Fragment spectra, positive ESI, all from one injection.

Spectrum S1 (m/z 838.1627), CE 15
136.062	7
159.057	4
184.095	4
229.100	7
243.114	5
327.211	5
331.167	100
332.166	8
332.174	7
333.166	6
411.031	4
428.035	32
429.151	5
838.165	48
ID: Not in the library, but it fragments like 2,3-butenoyl CoA (CC=CC(=O)SCCNC(=O)CCNC(=O)C(O)C(C)(C)COP(=O)(O)OP(=O)(O)OCC1OC(n2cnc3c(N)ncnc32)C(O)C1OP(=O)(O)O) offset by +2.0157 = +H2. Likely C25H42N7O17P3S, observed as [M+H]+. Reads as two more hydrogens (a reduced form). The link is tentative. Retention time: 6.1 min.

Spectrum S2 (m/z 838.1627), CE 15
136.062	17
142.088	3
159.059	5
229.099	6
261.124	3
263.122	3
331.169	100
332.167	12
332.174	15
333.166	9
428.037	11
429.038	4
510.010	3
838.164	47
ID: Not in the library, but it fragments like Acetyl-CoA (CC(=O)SCCNC(=O)CCNC(=O)C(O)C(C)(C)COP(=O)(O)OP(=O)(O)OCC1OC(n2cnc3c(N)ncnc32)C(O)C1OP(=O)(O)O) offset by +28.0313 = +C2H4. Likely C25H42N7O17P3S, observed as [M+H]+. The scaffold is a hypothesis. Retention time: 6.1 min.
Peak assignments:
- m/z 159.059 C6H11N2OS+
- m/z 838.164 C25H43N7O17P3S+ precursor

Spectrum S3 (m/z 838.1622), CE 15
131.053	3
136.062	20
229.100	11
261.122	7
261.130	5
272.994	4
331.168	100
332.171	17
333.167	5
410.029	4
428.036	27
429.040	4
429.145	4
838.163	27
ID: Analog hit: betamethoxyvaleroyl CoA | CCCCC(=O)CC(=O)SCCNC(=O)CCNC(=O)C(O)C(C)(C)COP(=O)(O)OP(=O)(O)OCC1OC(n2cnc3c(N)ncnc32)C(O)C1OP(=O)(O)O | [M+H]+ | delta -56.0262 | -C3H4O. Ion C25H43N7O17P3S+, neutral C25H42N7O17P3S. The scaffold is a hypothesis. Retention time: 6.1 min.
Peak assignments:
- m/z 131.053 C6H11OS+
- m/z 838.163 C25H43N7O17P3S+ precursor

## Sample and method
Mass spectrometer: Waters SYNAPT G2-S
